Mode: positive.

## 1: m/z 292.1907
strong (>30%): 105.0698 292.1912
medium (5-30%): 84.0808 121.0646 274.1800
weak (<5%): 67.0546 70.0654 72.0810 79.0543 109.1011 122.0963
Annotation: Ion C17H26NO3+, likely [M+H]+ of C17H25NO3; structure open. Eluted at 197 s.
Annotated peaks: 292.1912: precursor; 274.1800: C17H24NO2+ (H2O lost); 121.0646: C8H9O+; 109.1011: C8H13+; 105.0698: C8H9+; 84.0808: C5H10N+
Possible structures for C17H25NO3 [M+H]+ (probability): 0.21 9-oxo-9-(2-phenylethylamino)nonanoic acid, O=C(O)CCCCCCCC(=O)NCCc1ccccc1 (in silico); 0.05 9-hydroxy-8-oxo-N-(2-phenylethyl)nonanamide, O=C(CO)CCCCCCC(=O)NCCc1ccccc1; 0.74 something else

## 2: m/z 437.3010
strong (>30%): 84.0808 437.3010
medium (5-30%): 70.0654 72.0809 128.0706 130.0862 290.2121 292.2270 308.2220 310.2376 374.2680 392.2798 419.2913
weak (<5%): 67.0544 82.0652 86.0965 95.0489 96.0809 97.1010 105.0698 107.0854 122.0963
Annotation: Ion formula probably C24H41N2O5+. Eluted at 194 s.
Annotated peaks: 437.3010: precursor; 419.2913: C24H39N2O4+ (H2O lost); 392.2798: C23H38NO4+ (CH3NO lost); 374.2680: C23H36NO3+ (CH5NO2 lost); 310.2376: C18H32NO3+; 308.2220: C18H30NO3+; 292.2270: C18H30NO2+; 290.2121: C18H28NO2+; 130.0862: C6H12NO2+; 128.0706: C6H10NO2+; 122.0963: C8H12N+; 107.0854: C8H11+; 105.0698: C8H9+; 97.1010: C7H13+; 96.0809: C6H10N+; 95.0489: C6H7O+; 86.0965: C5H12N+; 84.0808: C5H10N+; 82.0652: C5H8N+; 72.0809: C4H10N+; 70.0654: C4H8N+; 67.0544: C5H7+

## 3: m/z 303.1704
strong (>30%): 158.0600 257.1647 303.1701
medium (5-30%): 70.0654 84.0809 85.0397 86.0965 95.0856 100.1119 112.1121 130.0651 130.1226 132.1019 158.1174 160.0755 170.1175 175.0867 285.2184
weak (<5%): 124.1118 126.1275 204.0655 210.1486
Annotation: Ion C17H23N2O3+, likely [M+H]+ of C17H22N2O3; structure open. Eluted at 196 s.
Annotated peaks: 303.1701: precursor; 257.1647: C16H21N2O+ (CH2O2 lost); 210.1486: C12H20NO2+ (C5H3NO lost); 204.0655: C11H10NO3+ (C6H13N lost); 175.0867: C10H11N2O+; 170.1175: C9H16NO2+; 160.0755: C10H10NO+; 158.1174: C8H16NO2+; 158.0600: C10H8NO+; 132.1019: C6H14NO2+; 130.1226: C7H16NO+; 130.0651: C9H8N+; 126.1275: C8H16N+; 124.1118: C8H14N+; 112.1121: C7H14N+; 100.1119: C6H14N+; 95.0856: C7H11+; 86.0965: C5H12N+; 85.0397: C3H5N2O+; 84.0809: C5H10N+; 70.0654: C4H8N+

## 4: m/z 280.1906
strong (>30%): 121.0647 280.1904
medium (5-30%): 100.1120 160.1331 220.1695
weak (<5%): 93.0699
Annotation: Ion C16H26NO3+, likely [M+H]+ of C16H25NO3; structure open. Eluted at 197 s.
Annotated peaks: 280.1904: precursor; 220.1695: C14H22NO+ (C2H4O2 lost); 160.1331: C8H18NO2+; 121.0647: C8H9O+; 100.1120: C6H14N+

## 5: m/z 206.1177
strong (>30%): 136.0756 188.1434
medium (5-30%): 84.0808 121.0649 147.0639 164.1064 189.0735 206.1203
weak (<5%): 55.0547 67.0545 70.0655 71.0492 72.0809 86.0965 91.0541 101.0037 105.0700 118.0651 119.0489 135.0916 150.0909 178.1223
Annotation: Composition C12H16NO2+; not identified further. Eluted at 187 s.
Annotated peaks: 164.1064: C10H14NO+ (C2H2O lost); 136.0756: C8H10NO+ (C4H6O lost); 121.0649: C8H9O+ (C4H7NO lost); 119.0489: C8H7O+ (C4H9NO lost); 91.0541: C7H7+; 84.0808: C5H10N+; 72.0809: C4H10N+; 71.0492: C4H7O+; 70.0655: C4H8N+; 55.0547: C4H7+
Possible structures for C12H15NO2 [M+H]+ (probability): 0.13 CCCC(=O)NC=Cc1ccc(O)cc1 (in silico); 0.09 N-[2-(4-hydroxyphenyl)ethenyl]-2-methylpropanamide, CC(C)C(=O)NC=Cc1ccc(O)cc1; 0.78 something else

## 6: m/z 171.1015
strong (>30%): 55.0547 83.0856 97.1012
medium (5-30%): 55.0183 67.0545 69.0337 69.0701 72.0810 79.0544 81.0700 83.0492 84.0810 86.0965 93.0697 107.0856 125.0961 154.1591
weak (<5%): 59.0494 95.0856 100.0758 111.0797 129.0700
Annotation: Composition C9H15O3+; not identified further. Eluted at 196 s.
Annotated peaks: 125.0961: C8H13O+ (CH2O2 lost); 107.0856: C8H11+ (CH2O2 + H2O lost); 97.1012: C7H13+ (C2H2O3 lost); 93.0697: C7H9+ (C2H6O3 lost); 83.0856: C6H11+ (C3H4O3 lost); 83.0492: C5H7O+ (C4H8O2 lost); 81.0700: C6H9+ (C3H6O3 lost); 79.0544: C6H7+ (C3H8O3 lost); 69.0701: C5H9+; 69.0337: C4H5O+; 67.0545: C5H7+; 55.0547: C4H7+; 55.0183: C3H3O+

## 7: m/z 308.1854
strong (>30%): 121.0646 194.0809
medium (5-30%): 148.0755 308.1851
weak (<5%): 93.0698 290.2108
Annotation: Ion C17H26NO4+, likely [M+H]+ of C17H25NO4; structure open. Class: Carboxylic acids and derivatives. Eluted at 198 s.
Annotated peaks: 308.1851: precursor; 194.0809: C10H12NO3+; 148.0755: C9H10NO+; 121.0646: C8H9O+
Possible structures for C17H25NO4 [M+H]+ (probability): 0.17 CCCCCC(=O)CC(NCCc1ccc(O)cc1)C(=O)O (in silico); 0.83 something else

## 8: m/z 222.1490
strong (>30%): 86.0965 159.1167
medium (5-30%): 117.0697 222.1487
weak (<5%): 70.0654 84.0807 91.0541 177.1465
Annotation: Composition C13H20NO2+; not identified further. Eluted at 188 s.
Annotated peaks: 222.1487: precursor; 159.1167: C12H15+ (CH5NO2 lost); 117.0697: C9H9+; 86.0965: C5H12N+

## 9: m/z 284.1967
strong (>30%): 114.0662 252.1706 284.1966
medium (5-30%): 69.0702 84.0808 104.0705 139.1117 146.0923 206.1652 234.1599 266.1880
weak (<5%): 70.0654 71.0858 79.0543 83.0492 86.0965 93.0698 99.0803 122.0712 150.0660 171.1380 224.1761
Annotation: Ion C14H26N3O3+, likely [M+H]+ of C14H25N3O3; structure open. Eluted at 192 s.
Annotated peaks: 284.1966: precursor; 252.1706: C13H22N3O2+ (CH4O lost); 234.1599: C13H20N3O+ (CH6O2 lost); 224.1761: C12H22N3O+ (C2H4O2 lost); 206.1652: C12H20N3+ (C2H6O3 lost); 171.1380: C10H19O2+; 150.0660: C7H8N3O+; 146.0923: C5H12N3O2+; 139.1117: C9H15O+; 122.0712: C6H8N3+; 114.0662: C4H8N3O+; 104.0705: C4H10NO2+; 93.0698: C7H9+; 86.0965: C5H12N+; 84.0808: C5H10N+; 83.0492: C5H7O+; 71.0858: C5H11+; 70.0654: C4H8N+; 69.0702: C5H9+

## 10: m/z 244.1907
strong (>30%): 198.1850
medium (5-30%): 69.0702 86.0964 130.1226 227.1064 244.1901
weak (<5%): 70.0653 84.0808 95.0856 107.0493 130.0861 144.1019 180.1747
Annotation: Ion C13H26NO3+, likely [M+H]+ of C13H25NO3; structure open. Eluted at 191 s.
Annotated peaks: 244.1901: precursor; 198.1850: C12H24NO+ (CH2O2 lost); 180.1747: C12H22N+ (CH2O2 + H2O lost); 130.1226: C7H16NO+; 86.0964: C5H12N+; 84.0808: C5H10N+; 69.0702: C5H9+

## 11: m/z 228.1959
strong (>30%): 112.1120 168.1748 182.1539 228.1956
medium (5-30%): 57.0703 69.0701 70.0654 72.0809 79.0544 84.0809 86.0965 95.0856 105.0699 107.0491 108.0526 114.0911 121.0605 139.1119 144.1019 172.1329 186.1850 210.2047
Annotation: Ion C13H26NO2+, likely [M+H]+ of C13H25NO2; structure open. Eluted at 190 s.
Annotated peaks: 228.1956: precursor; 186.1850: C11H24NO+ (C2H2O lost); 182.1539: C11H20NO+ (C2H6O lost); 172.1329: C9H18NO2+ (C4H8 lost); 168.1748: C11H22N+ (C2H4O2 lost); 144.1019: C7H14NO2+ (C6H12 lost); 139.1119: C9H15O+ (C4H11NO lost); 114.0911: C6H12NO+; 112.1120: C7H14N+; 107.0491: C7H7O+; 105.0699: C8H9+; 95.0856: C7H11+; 86.0965: C5H12N+; 84.0809: C5H10N+; 79.0544: C6H7+; 72.0809: C4H10N+; 70.0654: C4H8N+; 69.0701: C5H9+; 57.0703: C4H9+

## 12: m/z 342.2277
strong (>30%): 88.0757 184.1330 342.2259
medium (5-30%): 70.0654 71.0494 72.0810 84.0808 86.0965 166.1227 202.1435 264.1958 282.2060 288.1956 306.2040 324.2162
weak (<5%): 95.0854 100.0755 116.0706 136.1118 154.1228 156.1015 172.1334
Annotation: Ion C18H32NO5+, likely [M+H]+ of C18H31NO5; structure open. Eluted at 194 s.
Annotated peaks: 342.2259: precursor; 324.2162: C18H30NO4+ (H2O lost); 288.1956: C18H26NO2+ (3 H2O lost); 282.2060: C16H28NO3+ (C2H4O2 lost); 264.1958: C16H26NO2+ (C2H6O3 lost); 202.1435: C10H20NO3+; 184.1330: C10H18NO2+; 166.1227: C10H16NO+; 136.1118: C9H14N+; 100.0755: C5H10NO+; 88.0757: C4H10NO+; 86.0965: C5H12N+; 84.0808: C5H10N+; 72.0810: C4H10N+; 71.0494: C4H7O+; 70.0654: C4H8N+

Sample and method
Source given for the study: environmental samples
Mass spectrometer: Q Exactive
Method: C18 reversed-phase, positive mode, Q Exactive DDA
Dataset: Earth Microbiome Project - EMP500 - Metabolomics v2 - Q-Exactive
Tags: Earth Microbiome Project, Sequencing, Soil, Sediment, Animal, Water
